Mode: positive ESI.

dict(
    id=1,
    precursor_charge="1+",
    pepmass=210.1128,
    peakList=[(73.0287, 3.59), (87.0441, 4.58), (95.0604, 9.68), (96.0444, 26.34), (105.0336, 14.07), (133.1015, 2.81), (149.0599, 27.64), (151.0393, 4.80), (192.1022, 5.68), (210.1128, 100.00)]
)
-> The ion is C11H16NO3+. Confidence 0.98. Observed at 1.7 min.
Annotated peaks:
- m/z 210.1128 precursor
- m/z 192.1022 C11H14NO2+ (H2O lost)
- m/z 151.0393 C8H7O3+ (C3H9N lost)
- m/z 149.0599 C9H9O2+ (C2H7NO lost)
- m/z 133.1015 C10H13+ (CH3NO3 lost)
- m/z 105.0336 C7H5O+
- m/z 96.0444 C5H6NO+
- m/z 87.0441 C4H7O2+
- m/z 73.0287 C3H5O2+

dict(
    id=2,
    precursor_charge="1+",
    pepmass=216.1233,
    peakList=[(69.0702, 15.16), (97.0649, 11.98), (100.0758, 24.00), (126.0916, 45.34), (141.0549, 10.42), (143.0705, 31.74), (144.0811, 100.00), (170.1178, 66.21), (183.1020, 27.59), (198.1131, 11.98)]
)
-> C10H18NO4+; most likely C10H17NO4 as [M+H]+. No structure assigned. Confidence 0.81. Observed at 2.0 min.
Annotated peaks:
- m/z 198.1131 C10H16NO3+ (H2O lost)
- m/z 170.1178 C9H16NO2+ (CH2O2 lost)
- m/z 144.0811 C10H10N+ (H8O4 lost)
- m/z 143.0705 C7H11O3+ (C3H7NO lost)
- m/z 141.0549 C7H9O3+ (C3H9NO lost)
- m/z 126.0916 C7H12NO+ (C3H6O3 lost)
- m/z 100.0758 C5H10NO+
- m/z 97.0649 C6H9O+
- m/z 69.0702 C5H9+

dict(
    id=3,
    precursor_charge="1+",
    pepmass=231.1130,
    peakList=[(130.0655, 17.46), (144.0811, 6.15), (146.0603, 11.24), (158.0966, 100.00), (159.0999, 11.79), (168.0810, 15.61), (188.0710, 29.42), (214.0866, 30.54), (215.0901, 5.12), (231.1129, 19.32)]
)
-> Level 2: Tetrahydroharman-3-carboxylic acid | C13H14N2O2 | [M+H]+ | CC1NC(C(=O)O)Cc2c1[nH]c1ccccc21. Observed at 2.2 min.
Annotated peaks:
- m/z 231.1129 precursor
- m/z 214.0866 C13H12NO2+ (NH3 lost)
- m/z 188.0710 C11H10NO2+ (C2H5N lost)
- m/z 168.0810 C12H10N+ (CH5NO2 lost)
- m/z 158.0966 C11H12N+ (C2H3NO2 lost)
- m/z 146.0603 C9H8NO+ (C4H7NO lost)
- m/z 144.0811 C10H10N+ (C3H5NO2 lost)
- m/z 130.0655 C9H8N+ indolylmethyl (quinolinium)

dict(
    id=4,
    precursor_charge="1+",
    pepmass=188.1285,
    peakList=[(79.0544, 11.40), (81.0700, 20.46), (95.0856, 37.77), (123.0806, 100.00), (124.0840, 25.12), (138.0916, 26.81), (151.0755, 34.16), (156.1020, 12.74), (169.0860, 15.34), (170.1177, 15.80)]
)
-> The ion is C9H18NO3+. Confidence 1.00. Observed at 2.3 min.
Annotated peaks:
- m/z 170.1177 C9H16NO2+ (H2O lost)
- m/z 156.1020 C8H14NO2+ (CH4O lost)
- m/z 123.0806 C8H11O+ (CH7NO2 lost)
- m/z 95.0856 C7H11+ (C2H7NO3 lost)
- m/z 81.0700 C6H9+
- m/z 79.0544 C6H7+

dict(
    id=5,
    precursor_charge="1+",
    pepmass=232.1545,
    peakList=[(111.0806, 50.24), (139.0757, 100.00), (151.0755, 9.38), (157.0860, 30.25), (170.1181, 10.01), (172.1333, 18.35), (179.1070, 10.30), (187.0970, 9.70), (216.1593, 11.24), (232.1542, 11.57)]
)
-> C11H22NO4+; most likely C11H18O4 as [M+NH4]+. No structure assigned. Confidence 0.96. Observed at 2.3 min.
Annotated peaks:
- m/z 232.1542 precursor
- m/z 187.0970 C9H15O4+ (C2H7N lost)
- m/z 179.1070 C11H15O2+ (2 H2O + NH3 lost)
- m/z 172.1333 C9H18NO2+ (C2H4O2 lost)
- m/z 170.1181 C9H16NO2+ (C2H6O2 lost)
- m/z 157.0860 C8H13O3+ (C3H9NO lost)
- m/z 151.0755 C9H11O2+ (C2H11NO2 lost)
- m/z 139.0757 C8H11O2+ (C3H11NO2 lost)
- m/z 111.0806 C7H11O+

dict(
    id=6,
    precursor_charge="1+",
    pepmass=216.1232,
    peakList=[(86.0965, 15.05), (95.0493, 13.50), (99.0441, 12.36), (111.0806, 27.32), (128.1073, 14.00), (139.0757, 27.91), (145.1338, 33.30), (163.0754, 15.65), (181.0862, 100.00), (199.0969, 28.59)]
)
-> C10H18NO4+; most likely C10H14O4 as [M+NH4]+. No structure assigned. Confidence 0.96. Observed at 2.3 min.
Annotated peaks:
- m/z 199.0969 C10H15O4+ (NH3 lost)
- m/z 181.0862 C10H13O3+ (H2O + NH3 lost)
- m/z 163.0754 C10H11O2+ (2 H2O + NH3 lost)
- m/z 139.0757 C8H11O2+ (C2H7NO2 lost)
- m/z 111.0806 C7H11O+
- m/z 99.0441 C5H7O2+
- m/z 95.0493 C6H7O+
Chance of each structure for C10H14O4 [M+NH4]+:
- 1-(2-methyl-5-oxooxolan-2-yl)pentane-1,4-dione, CC(=O)CCC(=O)C1(C)CCC(=O)O1 (0.15)
- 5-methyl-5-[(5-oxooxolan-2-yl)methyl]oxolan-2-one, CC1(CC2CCC(=O)O2)CCC(=O)O1 (0.03)
- other (0.82)

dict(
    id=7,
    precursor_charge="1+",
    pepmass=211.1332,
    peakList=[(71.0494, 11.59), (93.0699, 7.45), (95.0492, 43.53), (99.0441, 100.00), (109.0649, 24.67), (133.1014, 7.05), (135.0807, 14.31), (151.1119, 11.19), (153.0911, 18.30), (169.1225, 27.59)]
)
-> The ion is C12H19O3+. Confidence 1.00. Observed at 2.3 min.
Annotated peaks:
- m/z 169.1225 C10H17O2+ (C2H2O lost)
- m/z 153.0911 C9H13O2+ (C3H6O lost)
- m/z 151.1119 C10H15O+ (C2H4O2 lost)
- m/z 135.0807 C9H11O+ (C3H8O2 lost)
- m/z 133.1014 C10H13+ (C2H6O3 lost)
- m/z 109.0649 C7H9O+
- m/z 99.0441 C5H7O2+
- m/z 95.0492 C6H7O+
- m/z 93.0699 C7H9+
- m/z 71.0494 C4H7O+

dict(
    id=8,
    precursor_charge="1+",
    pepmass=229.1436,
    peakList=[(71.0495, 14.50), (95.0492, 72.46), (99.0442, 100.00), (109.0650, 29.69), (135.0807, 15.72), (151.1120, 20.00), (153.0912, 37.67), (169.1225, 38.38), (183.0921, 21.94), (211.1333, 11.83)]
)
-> C12H21O4+; most likely C12H20O4 as [M+H]+. No structure assigned. Confidence 0.95. Observed at 2.3 min.
Annotated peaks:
- m/z 211.1333 C12H19O3+ (H2O lost)
- m/z 169.1225 C10H17O2+ (C2H4O2 lost)
- m/z 153.0912 C9H13O2+ (C3H8O2 lost)
- m/z 151.1120 C10H15O+ (C2H6O3 lost)
- m/z 135.0807 C9H11O+ (C3H10O3 lost)
- m/z 109.0650 C7H9O+
- m/z 99.0442 C5H7O2+
- m/z 95.0492 C6H7O+
- m/z 71.0495 C4H7O+

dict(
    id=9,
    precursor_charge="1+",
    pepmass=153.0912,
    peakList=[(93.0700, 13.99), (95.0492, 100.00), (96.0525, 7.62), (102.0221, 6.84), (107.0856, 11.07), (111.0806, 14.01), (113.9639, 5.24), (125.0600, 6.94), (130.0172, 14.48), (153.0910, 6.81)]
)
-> The ion is C9H13O2+. Confidence 1.00. Observed at 2.3 min.
Annotated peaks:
- m/z 153.0910 precursor
- m/z 125.0600 C7H9O2+ (C2H4 lost)
- m/z 111.0806 C7H11O+ (C2H2O lost)
- m/z 107.0856 C8H11+ (CH2O2 lost)
- m/z 95.0492 C6H7O+ (C3H6O lost)
- m/z 93.0700 C7H9+ (C2H4O2 lost)

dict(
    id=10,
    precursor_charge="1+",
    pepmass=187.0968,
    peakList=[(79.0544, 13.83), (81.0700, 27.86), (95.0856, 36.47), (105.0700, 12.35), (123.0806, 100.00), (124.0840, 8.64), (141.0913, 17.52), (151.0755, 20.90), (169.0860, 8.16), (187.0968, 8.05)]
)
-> The ion is C9H15O4+. Confidence 1.00. Observed at 2.5 min.
Annotated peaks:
- m/z 187.0968 precursor
- m/z 169.0860 C9H13O3+ (H2O lost)
- m/z 151.0755 C9H11O2+ (2 H2O lost)
- m/z 141.0913 C8H13O2+ (CH2O2 lost)
- m/z 123.0806 C8H11O+ (CH2O2 + H2O lost)
- m/z 105.0700 C8H9+ (CH6O4 lost)
- m/z 95.0856 C7H11+ (C2H4O4 lost)
- m/z 81.0700 C6H9+
- m/z 79.0544 C6H7+

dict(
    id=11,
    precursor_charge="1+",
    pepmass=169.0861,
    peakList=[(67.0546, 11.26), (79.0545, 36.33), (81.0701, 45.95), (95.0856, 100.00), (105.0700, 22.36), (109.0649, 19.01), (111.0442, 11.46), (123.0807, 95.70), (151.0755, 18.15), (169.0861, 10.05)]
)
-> Level 3: related to the [M+H]+ ion of Terrein, CCCC1CC(=O)C(=O)C1=O, with +CH2 (+14.0157 Da). So [M+H]+ of C9H12O3. Likely change: one more CH2 (methylated form or homolog). The link is tentative. Observed at 2.5 min.
Annotated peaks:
- m/z 169.0861 precursor
- m/z 151.0755 C9H11O2+ (H2O lost)
- m/z 123.0807 C8H11O+ (CH2O2 lost)
- m/z 111.0442 C6H7O2+ (C3H6O lost)
- m/z 109.0649 C7H9O+ (C2H4O2 lost)
- m/z 105.0700 C8H9+ (CH2O2 + H2O lost)
- m/z 95.0856 C7H11+ (C2H2O3 lost)
- m/z 81.0701 C6H9+ (C3H4O3 lost)
- m/z 79.0545 C6H7+ (C3H6O3 lost)
- m/z 67.0546 C5H7+

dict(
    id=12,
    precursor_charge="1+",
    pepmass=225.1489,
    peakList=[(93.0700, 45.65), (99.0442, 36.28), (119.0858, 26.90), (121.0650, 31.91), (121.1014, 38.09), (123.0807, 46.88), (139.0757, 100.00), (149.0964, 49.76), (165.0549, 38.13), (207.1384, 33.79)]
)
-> The ion is C13H21O3+. Confidence 1.00. Observed at 2.5 min.
Annotated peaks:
- m/z 207.1384 C13H19O2+ (H2O lost)
- m/z 149.0964 C10H13O+ (C3H8O2 lost)
- m/z 139.0757 C8H11O2+ (C5H10O lost)
- m/z 123.0807 C8H11O+
- m/z 121.1014 C9H13+
- m/z 121.0650 C8H9O+
- m/z 119.0858 C9H11+
- m/z 99.0442 C5H7O2+
- m/z 93.0700 C7H9+

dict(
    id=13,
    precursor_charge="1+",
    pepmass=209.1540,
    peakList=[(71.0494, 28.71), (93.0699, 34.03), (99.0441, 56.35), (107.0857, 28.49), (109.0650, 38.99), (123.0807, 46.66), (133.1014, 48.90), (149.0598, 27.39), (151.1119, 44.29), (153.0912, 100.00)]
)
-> The ion is C13H21O2+. Confidence 1.00. Observed at 2.6 min.
Annotated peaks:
- m/z 153.0912 C9H13O2+ (C4H8 lost)
- m/z 151.1119 C10H15O+ (C3H6O lost)
- m/z 133.1014 C10H13+ (C3H8O2 lost)
- m/z 123.0807 C8H11O+ (C5H10O lost)
- m/z 109.0650 C7H9O+
- m/z 107.0857 C8H11+
- m/z 99.0441 C5H7O2+
- m/z 93.0699 C7H9+
- m/z 71.0494 C4H7O+

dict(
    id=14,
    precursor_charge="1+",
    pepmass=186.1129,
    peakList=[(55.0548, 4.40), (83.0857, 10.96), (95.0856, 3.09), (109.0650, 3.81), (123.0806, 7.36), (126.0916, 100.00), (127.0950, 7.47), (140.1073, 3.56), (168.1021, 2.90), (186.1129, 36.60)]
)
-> The ion is C9H16NO3+. Confidence 0.99. Observed at 2.6 min.
Annotated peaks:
- m/z 186.1129 precursor
- m/z 126.0916 C7H12NO+ (C2H4O2 lost)
- m/z 123.0806 C8H11O+ (CH5NO2 lost)
- m/z 83.0857 C6H11+
- m/z 55.0548 C4H7+

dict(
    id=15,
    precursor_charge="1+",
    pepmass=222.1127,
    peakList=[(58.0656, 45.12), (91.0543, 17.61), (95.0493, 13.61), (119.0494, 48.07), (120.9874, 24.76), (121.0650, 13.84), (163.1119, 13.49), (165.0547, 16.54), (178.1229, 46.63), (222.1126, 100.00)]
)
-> The ion is C12H16NO3+. Confidence 0.99. Observed at 2.7 min.
Annotated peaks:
- m/z 222.1126 precursor
- m/z 178.1229 C11H16NO+ (CO2 lost)
- m/z 165.0547 C9H9O3+ (C3H7N lost)
- m/z 163.1119 C11H15O+ (CHNO2 lost)
- m/z 121.0650 C8H9O+
- m/z 119.0494 C8H7O+
- m/z 95.0493 C6H7O+
- m/z 91.0543 C7H7+
- m/z 58.0656 C3H8N+

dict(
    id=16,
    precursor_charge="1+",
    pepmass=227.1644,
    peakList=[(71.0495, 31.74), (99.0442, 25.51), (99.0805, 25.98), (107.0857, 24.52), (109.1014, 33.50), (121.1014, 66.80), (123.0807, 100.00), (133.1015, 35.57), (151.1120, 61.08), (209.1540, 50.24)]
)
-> C13H23O3+; most likely C13H22O3 as [M+H]+. No structure assigned. Confidence 0.97. Observed at 2.7 min.
Annotated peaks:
- m/z 209.1540 C13H21O2+ (H2O lost)
- m/z 151.1120 C10H15O+ (C3H8O2 lost)
- m/z 133.1015 C10H13+ (C3H10O3 lost)
- m/z 123.0807 C8H11O+
- m/z 121.1014 C9H13+
- m/z 109.1014 C8H13+
- m/z 107.0857 C8H11+
- m/z 99.0805 C6H11O+
- m/z 99.0442 C5H7O2+
- m/z 71.0495 C4H7O+

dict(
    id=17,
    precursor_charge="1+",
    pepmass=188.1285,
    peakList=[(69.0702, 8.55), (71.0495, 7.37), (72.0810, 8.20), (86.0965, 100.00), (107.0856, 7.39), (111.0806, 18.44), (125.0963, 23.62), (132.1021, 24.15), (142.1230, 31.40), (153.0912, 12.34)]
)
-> C9H18NO3+; most likely C9H17NO3 as [M+H]+. No structure assigned. Confidence 0.96. Observed at 2.7 min.
Annotated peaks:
- m/z 153.0912 C9H13O2+ (H2O + NH3 lost)
- m/z 142.1230 C8H16NO+ (CH2O2 lost)
- m/z 132.1021 C6H14NO2+ (C3H4O lost)
- m/z 125.0963 C8H13O+ (CH5NO2 lost)
- m/z 111.0806 C7H11O+ (C2H7NO2 lost)
- m/z 107.0856 C8H11+ (CH7NO3 lost)
- m/z 86.0965 C5H12N+
- m/z 72.0810 C4H10N+
- m/z 71.0495 C4H7O+
- m/z 69.0702 C5H9+
Chance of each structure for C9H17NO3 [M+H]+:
- 4-methyl-2-(propanoylamino)pentanoic acid, CCC(=O)NC(CC(C)C)C(=O)O (0.07)
- 3-methyl-2-(propanoylamino)pentanoic acid, CCC(=O)NC(C(=O)O)C(C)CC (in silico) (0.07)
- other (0.86)

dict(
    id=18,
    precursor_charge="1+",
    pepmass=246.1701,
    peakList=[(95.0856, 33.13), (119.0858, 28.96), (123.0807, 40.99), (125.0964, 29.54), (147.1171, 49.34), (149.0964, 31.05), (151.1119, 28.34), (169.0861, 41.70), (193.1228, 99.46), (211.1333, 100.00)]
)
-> C12H24NO4+; most likely C12H20O4 as [M+NH4]+. No structure assigned. Confidence 0.95. Observed at 2.7 min.
Annotated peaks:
- m/z 211.1333 C12H19O3+ (H2O + NH3 lost)
- m/z 193.1228 C12H17O2+ (2 H2O + NH3 lost)
- m/z 169.0861 C9H13O3+ (C3H11NO lost)
- m/z 151.1119 C10H15O+ (C2H9NO3 lost)
- m/z 149.0964 C10H13O+ (C2H11NO3 lost)
- m/z 147.1171 C11H15+ (CH9NO4 lost)
- m/z 125.0964 C8H13O+
- m/z 123.0807 C8H11O+
- m/z 119.0858 C9H11+
- m/z 95.0856 C7H11+
Chance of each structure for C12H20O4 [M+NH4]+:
- 3-(5,6-dihydroxyheptyl)-4-methyl-2H-furan-5-one, CC1=C(CCCCC(O)C(C)O)COC1=O (0.20)
- other (0.80)

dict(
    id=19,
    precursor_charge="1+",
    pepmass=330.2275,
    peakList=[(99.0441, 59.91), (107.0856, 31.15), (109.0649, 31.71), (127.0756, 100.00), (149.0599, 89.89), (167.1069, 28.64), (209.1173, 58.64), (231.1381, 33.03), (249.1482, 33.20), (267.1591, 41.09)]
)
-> C17H32NO5+; most likely C17H28O5 as [M+NH4]+. No structure assigned. Confidence 0.74. Observed at 2.8 min.
Annotated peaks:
- m/z 267.1591 C15H23O4+ (C2H9NO lost)
- m/z 249.1482 C15H21O3+ (C2H11NO2 lost)
- m/z 231.1381 C15H19O2+ (C2H13NO3 lost)
- m/z 167.1069 C10H15O2+
- m/z 149.0599 C9H9O2+
- m/z 127.0756 C7H11O2+
- m/z 109.0649 C7H9O+
- m/z 107.0856 C8H11+
- m/z 99.0441 C5H7O2+
Chance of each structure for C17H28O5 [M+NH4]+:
- Arteether, CCOC1OC2OC3(C)CCC4C(C)CCC(C1C)C24OO3 (0.23)
- other (0.77)

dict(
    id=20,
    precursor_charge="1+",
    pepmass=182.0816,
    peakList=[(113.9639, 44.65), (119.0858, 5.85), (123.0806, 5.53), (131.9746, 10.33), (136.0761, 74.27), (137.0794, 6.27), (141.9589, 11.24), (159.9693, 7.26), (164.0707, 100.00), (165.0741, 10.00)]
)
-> C9H12NO3+; most likely C9H11NO3 as [M+H]+. No structure assigned. Confidence 0.90. Observed at 2.9 min.
Annotated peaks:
- m/z 164.0707 C9H10NO2+ (H2O lost)
- m/z 136.0761 C8H10NO+ (CH2O2 lost)
- m/z 123.0806 C8H11O+ (CHNO2 lost)

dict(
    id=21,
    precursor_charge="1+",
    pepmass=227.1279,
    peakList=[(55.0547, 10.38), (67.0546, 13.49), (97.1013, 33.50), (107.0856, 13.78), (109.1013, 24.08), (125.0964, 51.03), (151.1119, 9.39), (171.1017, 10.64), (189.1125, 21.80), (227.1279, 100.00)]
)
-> The ion is C12H19O4+. Confidence 1.00. Observed at 2.9 min.
Annotated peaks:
- m/z 227.1279 precursor
- m/z 189.1125 C9H17O4+ (C3H2 lost)
- m/z 171.1017 C9H15O3+ (C3H4O lost)
- m/z 151.1119 C10H15O+ (C2H4O3 lost)
- m/z 125.0964 C8H13O+
- m/z 109.1013 C8H13+
- m/z 107.0856 C8H11+
- m/z 97.1013 C7H13+
- m/z 67.0546 C5H7+
- m/z 55.0547 C4H7+

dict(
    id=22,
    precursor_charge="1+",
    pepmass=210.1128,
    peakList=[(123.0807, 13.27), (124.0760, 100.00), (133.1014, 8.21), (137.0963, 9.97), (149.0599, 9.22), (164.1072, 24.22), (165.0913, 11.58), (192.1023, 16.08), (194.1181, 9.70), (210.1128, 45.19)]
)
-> The ion is C11H16NO3+. Confidence 0.99. Observed at 3.0 min.
Annotated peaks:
- m/z 210.1128 precursor
- m/z 192.1023 C11H14NO2+ (H2O lost)
- m/z 165.0913 C10H13O2+ (CH3NO lost)
- m/z 164.1072 C10H14NO+ (CH2O2 lost)
- m/z 149.0599 C9H9O2+ (C2H7NO lost)
- m/z 137.0963 C9H13O+ (C2H3NO2 lost)
- m/z 133.1014 C10H13+ (CH3NO3 lost)
- m/z 124.0760 C7H10NO+ (C4H6O2 lost)
- m/z 123.0807 C8H11O+ (C3H5NO2 lost)

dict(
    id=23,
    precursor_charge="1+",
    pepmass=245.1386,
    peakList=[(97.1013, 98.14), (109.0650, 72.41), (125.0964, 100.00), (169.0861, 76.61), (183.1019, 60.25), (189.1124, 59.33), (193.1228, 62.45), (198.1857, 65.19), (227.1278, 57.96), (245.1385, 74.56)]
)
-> Formula C12H20O5 ([M+H]+), rings plus double bonds: 3. No structure assigned. Observed at 3.0 min.
Annotated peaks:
- m/z 245.1385 precursor
- m/z 227.1278 C12H19O4+ (H2O lost)
- m/z 189.1124 C9H17O4+ (C3H4O lost)
- m/z 183.1019 C10H15O3+ (C2H6O2 lost)
- m/z 169.0861 C9H13O3+ (C3H8O2 lost)
- m/z 125.0964 C8H13O+
- m/z 109.0650 C7H9O+
- m/z 97.1013 C7H13+

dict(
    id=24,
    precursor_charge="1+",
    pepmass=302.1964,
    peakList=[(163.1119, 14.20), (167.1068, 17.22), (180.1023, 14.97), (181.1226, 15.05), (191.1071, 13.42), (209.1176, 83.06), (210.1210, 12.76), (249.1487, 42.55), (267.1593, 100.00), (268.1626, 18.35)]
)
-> C15H28NO5+; most likely C15H24O5 as [M+NH4]+. No structure assigned. Confidence 0.97. Observed at 3.0 min.
Annotated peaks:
- m/z 267.1593 C15H23O4+ (H2O + NH3 lost)
- m/z 249.1487 C15H21O3+ (2 H2O + NH3 lost)
- m/z 209.1176 C12H17O3+ (C3H11NO2 lost)
- m/z 191.1071 C12H15O2+
- m/z 181.1226 C11H17O2+
- m/z 167.1068 C10H15O2+
- m/z 163.1119 C11H15O+

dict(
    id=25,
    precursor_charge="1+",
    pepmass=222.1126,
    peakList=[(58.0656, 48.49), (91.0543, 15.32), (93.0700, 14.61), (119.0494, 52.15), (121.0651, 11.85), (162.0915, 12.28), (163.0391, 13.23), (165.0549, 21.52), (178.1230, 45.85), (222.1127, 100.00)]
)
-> The ion is C12H16NO3+. Confidence 1.00. Observed at 3.3 min.
Annotated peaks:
- m/z 222.1127 precursor
- m/z 178.1230 C11H16NO+ (CO2 lost)
- m/z 165.0549 C9H9O3+ (C3H7N lost)
- m/z 163.0391 C9H7O3+ (C3H9N lost)
- m/z 162.0915 C10H12NO+ (C2H4O2 lost)
- m/z 121.0651 C8H9O+
- m/z 119.0494 C8H7O+
- m/z 93.0700 C7H9+
- m/z 91.0543 C7H7+
- m/z 58.0656 C3H8N+

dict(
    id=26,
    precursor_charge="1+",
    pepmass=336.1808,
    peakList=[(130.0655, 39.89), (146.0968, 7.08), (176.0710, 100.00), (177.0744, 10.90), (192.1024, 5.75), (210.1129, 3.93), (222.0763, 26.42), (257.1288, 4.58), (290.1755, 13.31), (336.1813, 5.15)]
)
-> C18H26NO5+; most likely C18H25NO5 as [M+H]+. No structure assigned. Confidence 0.98. Observed at 3.4 min.
Annotated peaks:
- m/z 336.1813 precursor
- m/z 290.1755 C17H24NO3+ (CH2O2 lost)
- m/z 222.0763 C11H12NO4+
- m/z 192.1024 C11H14NO2+
- m/z 176.0710 C10H10NO2+
- m/z 146.0968 C10H12N+
- m/z 130.0655 C9H8N+
Chance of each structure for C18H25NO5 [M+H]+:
- CCCCCC(=O)CC(NC(Cc1ccccc1)C(=O)O)C(=O)O (in silico) (0.17)
- other (0.83)

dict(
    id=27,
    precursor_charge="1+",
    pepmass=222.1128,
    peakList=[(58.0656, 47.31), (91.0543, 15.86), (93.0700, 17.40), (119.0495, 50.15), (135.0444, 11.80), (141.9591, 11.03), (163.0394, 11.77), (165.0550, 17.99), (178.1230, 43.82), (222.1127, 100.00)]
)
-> The ion is C12H16NO3+. Confidence 1.00. Observed at 3.5 min.
Annotated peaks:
- m/z 222.1127 precursor
- m/z 178.1230 C11H16NO+ (CO2 lost)
- m/z 165.0550 C9H9O3+ (C3H7N lost)
- m/z 163.0394 C9H7O3+ (C3H9N lost)
- m/z 135.0444 C8H7O2+ (C4H9NO lost)
- m/z 119.0495 C8H7O+
- m/z 93.0700 C7H9+
- m/z 91.0543 C7H7+
- m/z 58.0656 C3H8N+

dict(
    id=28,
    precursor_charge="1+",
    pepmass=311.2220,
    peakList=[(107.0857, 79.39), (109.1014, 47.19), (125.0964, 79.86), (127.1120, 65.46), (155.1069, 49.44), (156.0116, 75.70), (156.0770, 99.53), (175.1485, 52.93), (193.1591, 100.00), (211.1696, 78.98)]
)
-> The ion is C18H31O4+. Confidence 0.99. Observed at 3.5 min.
Annotated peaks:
- m/z 211.1696 C13H23O2+
- m/z 193.1591 C13H21O+
- m/z 175.1485 C13H19+
- m/z 155.1069 C9H15O2+
- m/z 127.1120 C8H15O+
- m/z 125.0964 C8H13O+
- m/z 109.1014 C8H13+
- m/z 107.0857 C8H11+

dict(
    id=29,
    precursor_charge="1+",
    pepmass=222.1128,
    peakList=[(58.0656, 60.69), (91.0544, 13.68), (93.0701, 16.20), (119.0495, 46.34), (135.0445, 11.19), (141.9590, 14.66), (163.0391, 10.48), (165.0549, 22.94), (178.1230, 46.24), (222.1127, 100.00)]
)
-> The ion is C12H16NO3+. Confidence 1.00. Observed at 3.6 min.
Annotated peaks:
- m/z 222.1127 precursor
- m/z 178.1230 C11H16NO+ (CO2 lost)
- m/z 165.0549 C9H9O3+ (C3H7N lost)
- m/z 163.0391 C9H7O3+ (C3H9N lost)
- m/z 135.0445 C8H7O2+ (C4H9NO lost)
- m/z 119.0495 C8H7O+
- m/z 93.0701 C7H9+
- m/z 91.0544 C7H7+
- m/z 58.0656 C3H8N+

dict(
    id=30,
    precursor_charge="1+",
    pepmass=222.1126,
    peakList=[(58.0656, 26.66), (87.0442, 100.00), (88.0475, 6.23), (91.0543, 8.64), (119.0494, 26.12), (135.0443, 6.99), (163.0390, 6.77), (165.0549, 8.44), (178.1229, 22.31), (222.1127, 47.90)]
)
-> The ion is C12H16NO3+. Confidence 1.00. Observed at 3.8 min.
Annotated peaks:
- m/z 222.1127 precursor
- m/z 178.1229 C11H16NO+ (CO2 lost)
- m/z 165.0549 C9H9O3+ (C3H7N lost)
- m/z 163.0390 C9H7O3+ (C3H9N lost)
- m/z 135.0443 C8H7O2+ (C4H9NO lost)
- m/z 119.0494 C8H7O+
- m/z 91.0543 C7H7+
- m/z 87.0442 C4H7O2+
- m/z 58.0656 C3H8N+

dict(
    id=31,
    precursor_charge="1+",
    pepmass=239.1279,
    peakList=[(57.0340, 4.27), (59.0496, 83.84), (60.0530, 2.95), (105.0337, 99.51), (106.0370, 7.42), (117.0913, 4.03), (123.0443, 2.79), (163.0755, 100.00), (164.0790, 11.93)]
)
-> C13H19O4+; most likely C13H18O4 as [M+H]+. No structure assigned. Confidence 0.98. Observed at 3.9 min.
Annotated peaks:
- m/z 163.0755 C10H11O2+ (C3H8O2 lost)
- m/z 117.0913 C6H13O2+
- m/z 105.0337 C7H5O+
- m/z 59.0496 C3H7O+
- m/z 57.0340 C3H5O+
Chance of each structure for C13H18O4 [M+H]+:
- 2-[2-(2-methoxyethoxy)ethoxy]-1-phenylethanone, COCCOCCOCC(=O)c1ccccc1 (0.14)
- 1-(2-hydroxypropoxy)propan-2-yl benzoate, CC(O)COCC(C)OC(=O)c1ccccc1 (0.09)
- other (0.77)

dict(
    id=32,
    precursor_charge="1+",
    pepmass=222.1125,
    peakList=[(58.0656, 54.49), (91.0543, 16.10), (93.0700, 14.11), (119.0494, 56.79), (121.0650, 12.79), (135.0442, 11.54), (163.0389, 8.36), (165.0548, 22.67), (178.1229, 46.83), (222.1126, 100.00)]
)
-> The ion is C12H16NO3+. Confidence 1.00. Observed at 4.2 min.
Annotated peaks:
- m/z 222.1126 precursor
- m/z 178.1229 C11H16NO+ (CO2 lost)
- m/z 165.0548 C9H9O3+ (C3H7N lost)
- m/z 163.0389 C9H7O3+ (C3H9N lost)
- m/z 135.0442 C8H7O2+ (C4H9NO lost)
- m/z 121.0650 C8H9O+
- m/z 119.0494 C8H7O+
- m/z 93.0700 C7H9+
- m/z 91.0543 C7H7+
- m/z 58.0656 C3H8N+

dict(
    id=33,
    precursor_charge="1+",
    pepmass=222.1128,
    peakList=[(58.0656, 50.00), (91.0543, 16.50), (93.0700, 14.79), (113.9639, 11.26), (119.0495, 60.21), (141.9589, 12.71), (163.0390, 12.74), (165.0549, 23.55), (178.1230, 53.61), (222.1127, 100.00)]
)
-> The ion is C12H16NO3+. Confidence 1.00. Observed at 4.4 min.
Annotated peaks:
- m/z 222.1127 precursor
- m/z 178.1230 C11H16NO+ (CO2 lost)
- m/z 165.0549 C9H9O3+ (C3H7N lost)
- m/z 163.0390 C9H7O3+ (C3H9N lost)
- m/z 119.0495 C8H7O+
- m/z 93.0700 C7H9+
- m/z 91.0543 C7H7+
- m/z 58.0656 C3H8N+

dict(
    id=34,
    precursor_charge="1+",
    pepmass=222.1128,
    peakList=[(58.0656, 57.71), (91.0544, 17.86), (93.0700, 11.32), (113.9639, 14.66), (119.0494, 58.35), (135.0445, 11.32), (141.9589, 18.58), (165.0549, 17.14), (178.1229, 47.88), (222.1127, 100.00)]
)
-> The ion is C12H16NO3+. Confidence 1.00. Observed at 4.6 min.
Annotated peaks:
- m/z 222.1127 precursor
- m/z 178.1229 C11H16NO+ (CO2 lost)
- m/z 165.0549 C9H9O3+ (C3H7N lost)
- m/z 135.0445 C8H7O2+ (C4H9NO lost)
- m/z 119.0494 C8H7O+
- m/z 93.0700 C7H9+
- m/z 91.0544 C7H7+
- m/z 58.0656 C3H8N+

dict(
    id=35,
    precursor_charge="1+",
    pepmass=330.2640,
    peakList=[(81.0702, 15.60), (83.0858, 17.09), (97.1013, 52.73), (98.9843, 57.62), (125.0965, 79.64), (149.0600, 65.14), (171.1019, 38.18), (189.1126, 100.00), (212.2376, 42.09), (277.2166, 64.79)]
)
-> The ion is C18H36NO4+. Confidence 1.00. Observed at 4.7 min.
Annotated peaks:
- m/z 277.2166 C18H29O2+ (2 H2O + NH3 lost)
- m/z 212.2376 C14H30N+
- m/z 189.1126 C9H17O4+
- m/z 171.1019 C9H15O3+
- m/z 149.0600 C9H9O2+
- m/z 125.0965 C8H13O+
- m/z 97.1013 C7H13+
- m/z 83.0858 C6H11+
- m/z 81.0702 C6H9+

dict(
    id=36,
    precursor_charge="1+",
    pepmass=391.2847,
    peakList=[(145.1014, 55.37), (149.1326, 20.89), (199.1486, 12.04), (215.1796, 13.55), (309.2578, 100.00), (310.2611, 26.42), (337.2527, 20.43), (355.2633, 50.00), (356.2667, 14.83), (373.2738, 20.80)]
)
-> Neutral formula C24H38O4 ([M+H]+); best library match 12-Ketolithocholic acid, SMILES CC(CCC(=O)O)C1CCC2C3CCC4CC(O)CCC4(C)C3CC(=O)C12C. Observed at 4.7 min.
Annotated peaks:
- m/z 373.2738 C24H37O3+ (H2O lost)
- m/z 355.2633 C24H35O2+ (2 H2O lost)
- m/z 337.2527 C24H33O+ (3 H2O lost)
- m/z 309.2578 C23H33+ (CH6O4 lost)
- m/z 215.1796 C16H23+
- m/z 199.1486 C15H19+
- m/z 149.1326 C11H17+
- m/z 145.1014 C11H13+

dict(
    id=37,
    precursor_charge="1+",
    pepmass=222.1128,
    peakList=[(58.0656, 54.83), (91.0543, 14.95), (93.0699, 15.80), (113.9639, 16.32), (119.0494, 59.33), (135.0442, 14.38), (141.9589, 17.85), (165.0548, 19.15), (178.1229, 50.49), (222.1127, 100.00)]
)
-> The ion is C12H16NO3+. Confidence 1.00. Observed at 4.8 min.
Annotated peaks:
- m/z 222.1127 precursor
- m/z 178.1229 C11H16NO+ (CO2 lost)
- m/z 165.0548 C9H9O3+ (C3H7N lost)
- m/z 135.0442 C8H7O2+ (C4H9NO lost)
- m/z 119.0494 C8H7O+
- m/z 93.0699 C7H9+
- m/z 91.0543 C7H7+
- m/z 58.0656 C3H8N+

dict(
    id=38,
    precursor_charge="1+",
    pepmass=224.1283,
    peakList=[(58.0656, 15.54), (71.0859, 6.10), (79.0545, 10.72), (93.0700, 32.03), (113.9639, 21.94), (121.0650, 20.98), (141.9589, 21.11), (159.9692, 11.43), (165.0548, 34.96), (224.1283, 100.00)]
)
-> The ion is C12H18NO3+. Confidence 1.00. Observed at 4.9 min.
Annotated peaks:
- m/z 224.1283 precursor
- m/z 165.0548 C9H9O3+ (C3H9N lost)
- m/z 121.0650 C8H9O+
- m/z 93.0700 C7H9+
- m/z 79.0545 C6H7+
- m/z 71.0859 C5H11+
- m/z 58.0656 C3H8N+

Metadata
Species: Homo sapiens
Acquired on: Q Exactive
Study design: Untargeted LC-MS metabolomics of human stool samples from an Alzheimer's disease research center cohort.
Material: stool
Data set: U19 Stanford ADRC Samples
